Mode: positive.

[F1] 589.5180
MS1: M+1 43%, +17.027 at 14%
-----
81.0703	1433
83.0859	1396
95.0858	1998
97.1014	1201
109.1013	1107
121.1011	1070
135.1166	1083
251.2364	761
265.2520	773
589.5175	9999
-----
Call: Composition C38H69O4+; not identified further. Class: Glycerolipids. It comes off at 1009 s. Energy setting: 25.
Fragment ions: 589.5175 = C38H69O4+ (precursor); 265.2520 = C18H33O+; 251.2364 = C17H31O+; 135.1166 = C10H15+; 121.1011 = C9H13+; 109.1013 = C8H13+; 97.1014 = C7H13+; 95.0858 = C7H11+; 83.0859 = C6H11+; 81.0703 = C6H9+

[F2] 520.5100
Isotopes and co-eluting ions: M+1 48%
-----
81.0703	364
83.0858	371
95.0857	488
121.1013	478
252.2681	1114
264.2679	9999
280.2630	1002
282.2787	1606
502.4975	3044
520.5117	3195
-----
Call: Lipid: Cer 18:1;O2/16:0 (C34H67NO3, [M+H-H2O]+). It comes off at 1002 s. Energy setting: 25.
Fragment ions: 520.5117 = C34H66NO2+ (precursor); 502.4975 = C34H64NO+ (H2O lost); 282.2787 = C18H36NO+; 280.2630 = C18H34NO+; 264.2679 = C18H34N+; 252.2681 = C17H34N+; 121.1013 = C9H13+; 95.0857 = C7H11+

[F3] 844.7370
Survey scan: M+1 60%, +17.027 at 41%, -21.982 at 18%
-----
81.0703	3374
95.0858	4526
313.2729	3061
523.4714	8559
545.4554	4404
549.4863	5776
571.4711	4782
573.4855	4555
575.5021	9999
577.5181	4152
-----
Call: Level 3: TG 50:4 | C53H94O6 | [M+NH4]+. It comes off at 1008 s. Energy setting: 25.
Fragment ions: 577.5181 = C37H69O4+; 575.5021 = C37H67O4+; 571.4711 = C37H63O4+; 545.4554 = C35H61O4+; 523.4714 = C33H63O4+; 95.0858 = C7H11+; 81.0703 = C6H9+

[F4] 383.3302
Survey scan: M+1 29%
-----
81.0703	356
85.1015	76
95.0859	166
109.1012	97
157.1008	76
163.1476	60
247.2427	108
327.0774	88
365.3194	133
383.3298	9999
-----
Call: Composition C27H43O+; not identified further. Class: Steroids and steroid derivatives. It comes off at 1005 s. Energy setting: 25.
Fragment ions: 383.3298 = C27H43O+ (precursor); 365.3194 = C27H41+ (H2O lost); 247.2427 = C18H31+; 163.1476 = C12H19+; 157.1008 = C12H13+; 109.1012 = C8H13+; 95.0859 = C7H11+; 85.1015 = C6H13+; 81.0703 = C6H9+

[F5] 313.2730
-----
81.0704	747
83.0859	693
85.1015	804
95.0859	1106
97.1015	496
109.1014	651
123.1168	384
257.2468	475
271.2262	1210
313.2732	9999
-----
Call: Composition C19H37O3+; not identified further. May be an in-source fragment. It comes off at 1006 s. Energy setting: 25.
Fragment ions: 313.2732 = C19H37O3+ (precursor); 271.2262 = C16H31O3+ (C3H6 lost); 257.2468 = C16H33O2+ (C3H4O lost); 123.1168 = C9H15+; 109.1014 = C8H13+; 97.1015 = C7H13+; 95.0859 = C7H11+; 85.1015 = C6H13+; 83.0859 = C6H11+; 81.0704 = C6H9+

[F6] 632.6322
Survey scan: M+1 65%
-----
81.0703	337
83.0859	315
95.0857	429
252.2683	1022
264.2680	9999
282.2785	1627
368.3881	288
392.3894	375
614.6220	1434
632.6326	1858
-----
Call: Composition C42H82NO2+; not identified further. Class: Sphingolipids. It comes off at 1005 s. Energy setting: 25.
Fragment ions: 632.6326 = C42H82NO2+ (precursor); 614.6220 = C42H80NO+ (H2O lost); 282.2785 = C18H36NO+; 264.2680 = C18H34N+; 252.2683 = C17H34N+; 95.0857 = C7H11+

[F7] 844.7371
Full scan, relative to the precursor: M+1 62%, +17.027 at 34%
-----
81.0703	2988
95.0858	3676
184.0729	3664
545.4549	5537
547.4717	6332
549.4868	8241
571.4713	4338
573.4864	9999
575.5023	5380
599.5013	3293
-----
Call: [M+NH4]+ of TG 50:4, C53H94O6 (rule-based lipid annotation). It comes off at 1001 s. Energy setting: 25.
Fragment ions: 575.5023 = C37H67O4+; 573.4864 = C37H65O4+; 571.4713 = C37H63O4+; 549.4868 = C35H65O4+; 547.4717 = C35H63O4+; 95.0858 = C7H11+; 81.0703 = C6H9+

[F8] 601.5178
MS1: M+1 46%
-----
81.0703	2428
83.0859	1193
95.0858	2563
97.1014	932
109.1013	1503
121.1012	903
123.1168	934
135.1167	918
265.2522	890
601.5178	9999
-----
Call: Composition C39H69O4+; not identified further. Class: Glycerolipids. It comes off at 1004 s. Energy setting: 25.
Fragment ions: 601.5178 = C39H69O4+ (precursor); 265.2522 = C18H33O+; 135.1167 = C10H15+; 123.1168 = C9H15+; 121.1012 = C9H13+; 109.1013 = C8H13+; 97.1014 = C7H13+; 95.0858 = C7H11+; 83.0859 = C6H11+; 81.0703 = C6H9+

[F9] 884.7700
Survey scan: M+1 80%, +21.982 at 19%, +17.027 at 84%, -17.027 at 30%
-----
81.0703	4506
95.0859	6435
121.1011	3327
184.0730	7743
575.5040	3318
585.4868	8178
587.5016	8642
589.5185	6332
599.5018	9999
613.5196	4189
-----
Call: triacylglycerol; TG 53:5; C56H98O6; [M+NH4]+. Sum composition; the individual chains are not resolved. It comes off at 1009 s. Energy setting: 25.
Fragment ions: 613.5196 = C40H69O4+; 589.5185 = C38H69O4+; 585.4868 = C38H65O4+; 575.5040 = C37H67O4+; 121.1011 = C9H13+; 95.0859 = C7H11+; 81.0703 = C6H9+

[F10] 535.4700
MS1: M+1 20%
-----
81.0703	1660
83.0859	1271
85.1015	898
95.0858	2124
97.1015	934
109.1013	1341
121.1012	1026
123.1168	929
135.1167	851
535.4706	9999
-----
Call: Best ion formula, uncertain: C34H63O4+. It comes off at 1006 s. Energy setting: 25.
Fragment ions: 535.4706 = C34H63O4+ (precursor); 135.1167 = C10H15+; 123.1168 = C9H15+; 121.1012 = C9H13+; 109.1013 = C8H13+; 97.1015 = C7H13+; 95.0858 = C7H11+; 85.1015 = C6H13+; 83.0859 = C6H11+; 81.0703 = C6H9+

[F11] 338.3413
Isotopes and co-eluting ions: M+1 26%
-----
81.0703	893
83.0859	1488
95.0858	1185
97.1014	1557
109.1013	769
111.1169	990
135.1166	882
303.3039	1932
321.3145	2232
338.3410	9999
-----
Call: C22H44NO+; most likely C22H43NO as [M+H]+. No structure assigned. Class: Fatty Acyls. It comes off at 1007 s. Energy setting: 25.
Fragment ions: 338.3410 = C22H44NO+ (precursor); 321.3145 = C22H41O+ (NH3 lost); 303.3039 = C22H39+ (H2O + NH3 lost); 135.1166 = C10H15+; 111.1169 = C8H15+; 109.1013 = C8H13+; 97.1014 = C7H13+; 95.0858 = C7H11+; 83.0859 = C6H11+; 81.0703 = C6H9+

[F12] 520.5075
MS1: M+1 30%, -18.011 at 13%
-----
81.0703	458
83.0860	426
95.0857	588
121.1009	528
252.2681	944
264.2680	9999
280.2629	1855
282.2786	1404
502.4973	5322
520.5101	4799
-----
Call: Lipid: Cer 18:1;O2/16:0 (C34H67NO3, [M+H-H2O]+). It comes off at 1008 s. Energy setting: 25.
Fragment ions: 520.5101 = C34H66NO2+ (precursor); 502.4973 = C34H64NO+ (H2O lost); 282.2786 = C18H36NO+; 280.2629 = C18H34NO+; 264.2680 = C18H34N+; 252.2681 = C17H34N+; 121.1009 = C9H13+; 95.0857 = C7H11+; 83.0860 = C6H11+; 81.0703 = C6H9+

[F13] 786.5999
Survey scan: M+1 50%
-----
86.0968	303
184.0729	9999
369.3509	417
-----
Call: Composition C44H85NO8P+; not identified further. Class: Glycerophospholipids. It comes off at 1002 s. Energy setting: 25.
Fragment ions: 369.3509 = C27H45+; 184.0729 = C5H15NO4P+

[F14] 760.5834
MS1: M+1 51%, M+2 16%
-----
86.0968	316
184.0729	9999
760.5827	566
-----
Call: C42H83NO8P+; most likely C42H82NO8P as [M+H]+. No structure assigned. Class: Glycerophospholipids. It comes off at 1002 s. Energy setting: 25.
Fragment ions: 760.5827 = C42H83NO8P+ (precursor); 184.0729 = C5H15NO4P+

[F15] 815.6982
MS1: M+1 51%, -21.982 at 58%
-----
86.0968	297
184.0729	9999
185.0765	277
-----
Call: C47H96N2O6P+; most likely C47H95N2O6P as [M+H]+. No structure assigned. It comes off at 1001 s. Energy setting: 25.
Fragment ions: 184.0729 = C5H15NO4P+

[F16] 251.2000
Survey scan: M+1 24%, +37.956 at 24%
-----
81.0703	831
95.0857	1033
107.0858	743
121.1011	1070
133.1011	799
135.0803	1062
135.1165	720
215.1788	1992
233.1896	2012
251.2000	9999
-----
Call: Composition C16H27O2+; not identified further. It comes off at 1005 s. Energy setting: 25.
Fragment ions: 251.2000 = C16H27O2+ (precursor); 233.1896 = C16H25O+ (H2O lost); 215.1788 = C16H23+ (2 H2O lost); 135.1165 = C10H15+; 135.0803 = C9H11O+; 133.1011 = C10H13+; 121.1011 = C9H13+; 107.0858 = C8H11+; 95.0857 = C7H11+; 81.0703 = C6H9+

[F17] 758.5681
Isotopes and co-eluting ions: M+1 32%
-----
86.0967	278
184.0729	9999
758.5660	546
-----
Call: PC 34:2, C42H80NO8P, [M+H]+; phosphatidylcholine by its class-specific fragments. It comes off at 1005 s. Energy setting: 25.
Fragment ions: 758.5660 = C42H81NO8P+ (precursor); 184.0729 = C5H15NO4P+

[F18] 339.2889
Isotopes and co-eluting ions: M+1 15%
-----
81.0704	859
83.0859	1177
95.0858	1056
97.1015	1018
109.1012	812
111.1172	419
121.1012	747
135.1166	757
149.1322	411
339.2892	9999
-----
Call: Composition C21H39O3+; not identified further. Class: Glycerolipids. May be an in-source fragment. It comes off at 1003 s. Energy setting: 25.
Fragment ions: 339.2892 = C21H39O3+ (precursor); 149.1322 = C11H17+; 135.1166 = C10H15+; 121.1012 = C9H13+; 111.1172 = C8H15+; 109.1012 = C8H13+; 97.1015 = C7H13+; 95.0858 = C7H11+; 83.0859 = C6H11+; 81.0704 = C6H9+

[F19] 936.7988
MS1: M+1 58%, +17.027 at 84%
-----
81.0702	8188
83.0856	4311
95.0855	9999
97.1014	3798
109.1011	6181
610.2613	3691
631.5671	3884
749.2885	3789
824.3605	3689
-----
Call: Best ion formula, uncertain: C60H106NO6+. It comes off at 1002 s. Energy setting: 25.
Fragment ions: 631.5671 = C41H75O4+; 109.1011 = C8H13+; 97.1014 = C7H13+; 95.0855 = C7H11+; 83.0856 = C6H11+; 81.0702 = C6H9+

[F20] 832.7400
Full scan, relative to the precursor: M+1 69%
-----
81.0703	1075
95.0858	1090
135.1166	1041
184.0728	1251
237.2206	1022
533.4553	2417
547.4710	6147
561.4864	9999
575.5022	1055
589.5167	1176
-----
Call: Lipid: TG 49:3 (C52H94O6, [M+NH4]+). Sum composition; the individual chains are not resolved. It comes off at 1001 s. Energy setting: 25.
Fragment ions: 575.5022 = C37H67O4+; 547.4710 = C35H63O4+; 533.4553 = C34H61O4+; 237.2206 = C16H29O+; 135.1166 = C10H15+; 95.0858 = C7H11+; 81.0703 = C6H9+

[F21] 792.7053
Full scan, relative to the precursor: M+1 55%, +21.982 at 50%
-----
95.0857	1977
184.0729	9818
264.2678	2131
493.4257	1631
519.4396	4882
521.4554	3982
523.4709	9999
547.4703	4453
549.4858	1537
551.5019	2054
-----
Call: Level 3: TG 46:2 | C49H90O6 | [M+NH4]+. It comes off at 1004 s. Energy setting: 25.
Fragment ions: 523.4709 = C33H63O4+; 521.4554 = C33H61O4+; 519.4396 = C33H59O4+; 493.4257 = C31H57O4+; 95.0857 = C7H11+

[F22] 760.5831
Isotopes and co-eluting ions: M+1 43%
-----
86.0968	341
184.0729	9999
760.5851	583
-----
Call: C42H83NO8P+; most likely C42H82NO8P as [M+H]+. No structure assigned. Class: Glycerophospholipids. It comes off at 1009 s. Energy setting: 25.
Fragment ions: 760.5851 = C42H83NO8P+ (precursor); 184.0729 = C5H15NO4P+

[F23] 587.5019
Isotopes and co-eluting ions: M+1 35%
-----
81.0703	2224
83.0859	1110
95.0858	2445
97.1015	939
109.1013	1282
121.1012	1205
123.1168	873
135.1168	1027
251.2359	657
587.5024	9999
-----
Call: Composition C38H67O4+; not identified further. Class: Glycerolipids. It comes off at 1006 s. Energy setting: 25.
Fragment ions: 587.5024 = C38H67O4+ (precursor); 135.1168 = C10H15+; 123.1168 = C9H15+; 121.1012 = C9H13+; 109.1013 = C8H13+; 97.1015 = C7H13+; 95.0858 = C7H11+; 83.0859 = C6H11+; 81.0703 = C6H9+

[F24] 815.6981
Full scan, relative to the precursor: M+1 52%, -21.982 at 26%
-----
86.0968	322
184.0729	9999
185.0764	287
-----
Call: C47H96N2O6P+; most likely C47H95N2O6P as [M+H]+. No structure assigned. Class: Sphingolipids. It comes off at 1008 s. Energy setting: 25.
Fragment ions: 184.0729 = C5H15NO4P+

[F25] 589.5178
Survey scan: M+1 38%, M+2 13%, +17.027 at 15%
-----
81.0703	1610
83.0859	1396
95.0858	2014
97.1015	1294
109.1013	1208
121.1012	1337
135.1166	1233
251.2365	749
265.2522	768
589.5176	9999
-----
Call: Composition C38H69O4+; not identified further. It comes off at 1002 s. Energy setting: 25.
Fragment ions: 589.5176 = C38H69O4+ (precursor); 265.2522 = C18H33O+; 251.2365 = C17H31O+; 135.1166 = C10H15+; 121.1012 = C9H13+; 109.1013 = C8H13+; 97.1015 = C7H13+; 95.0858 = C7H11+; 83.0859 = C6H11+; 81.0703 = C6H9+

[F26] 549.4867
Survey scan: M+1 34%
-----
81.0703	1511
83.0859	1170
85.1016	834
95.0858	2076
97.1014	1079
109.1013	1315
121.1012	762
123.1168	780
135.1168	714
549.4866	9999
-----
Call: Composition C35H65O4+; not identified further. Class: Glycerolipids. It comes off at 1004 s. Energy setting: 25.
Fragment ions: 549.4866 = C35H65O4+ (precursor); 135.1168 = C10H15+; 123.1168 = C9H15+; 121.1012 = C9H13+; 109.1013 = C8H13+; 97.1014 = C7H13+; 95.0858 = C7H11+; 85.1016 = C6H13+; 83.0859 = C6H11+; 81.0703 = C6H9+

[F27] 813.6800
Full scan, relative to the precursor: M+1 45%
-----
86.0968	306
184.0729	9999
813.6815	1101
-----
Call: C47H94N2O6P+; most likely C47H93N2O6P as [M+H]+. No structure assigned. It comes off at 1001 s. Energy setting: 25.
Fragment ions: 813.6815 = C47H94N2O6P+ (precursor); 184.0729 = C5H15NO4P+

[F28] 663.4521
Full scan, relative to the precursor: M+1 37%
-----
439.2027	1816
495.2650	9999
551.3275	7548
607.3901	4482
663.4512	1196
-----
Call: Putatively Tris(2,4-di-tert-butylphenyl)phosphate (C42H63O4P, [M+H]+): CC(C)(C)c1ccc(OP(=O)(Oc2ccc(C(C)(C)C)cc2C(C)(C)C)Oc2ccc(C(C)(C)C)cc2C(C)(C)C)c(C(C)(C)C)c1. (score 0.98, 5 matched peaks). It comes off at 1006 s. Energy setting: 25.
Fragment ions: 663.4512 = C42H64O4P+ (precursor); 607.3901 = C38H56O4P+ (C4H8 lost); 551.3275 = C34H48O4P+; 495.2650 = C30H40O4P+; 439.2027 = C26H32O4P+

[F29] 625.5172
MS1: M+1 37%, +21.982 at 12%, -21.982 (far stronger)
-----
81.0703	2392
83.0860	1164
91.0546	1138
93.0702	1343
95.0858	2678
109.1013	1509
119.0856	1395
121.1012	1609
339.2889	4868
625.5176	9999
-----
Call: Composition C41H69O4+; not identified further. Class: Glycerolipids. It comes off at 1003 s. Energy setting: 25.
Fragment ions: 625.5176 = C41H69O4+ (precursor); 339.2889 = C21H39O3+; 121.1012 = C9H13+; 119.0856 = C9H11+; 109.1013 = C8H13+; 95.0858 = C7H11+; 93.0702 = C7H9+; 91.0546 = C7H7+; 83.0860 = C6H11+; 81.0703 = C6H9+

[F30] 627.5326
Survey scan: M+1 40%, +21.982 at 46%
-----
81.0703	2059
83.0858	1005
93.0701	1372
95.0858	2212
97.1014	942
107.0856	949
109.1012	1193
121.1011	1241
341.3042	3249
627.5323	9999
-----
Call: C41H71O4+; most likely C41H72O5 as [M+H-H2O]+. No structure assigned. Class: Glycerolipids. It comes off at 1002 s. Energy setting: 25.
Fragment ions: 627.5323 = C41H71O4+ (precursor); 341.3042 = C21H41O3+; 121.1011 = C9H13+; 109.1012 = C8H13+; 107.0856 = C8H11+; 97.1014 = C7H13+; 95.0858 = C7H11+; 93.0701 = C7H9+; 83.0858 = C6H11+; 81.0703 = C6H9+

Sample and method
Organism: Homo sapiens
Acquired on: ABI Sciex 6600 TripleTOF
Study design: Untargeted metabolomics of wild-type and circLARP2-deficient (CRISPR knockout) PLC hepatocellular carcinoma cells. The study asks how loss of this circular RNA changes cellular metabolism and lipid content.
Sample metadata: strain: PLC/PRF/5 (PLC) hepatocellular carcinoma cell line; genotype: wild type; material: Cultured cells; chromatography: HILIC; ACQUITY UPLC BEH Amide (100 x 2.1mm,1.7um)
Study: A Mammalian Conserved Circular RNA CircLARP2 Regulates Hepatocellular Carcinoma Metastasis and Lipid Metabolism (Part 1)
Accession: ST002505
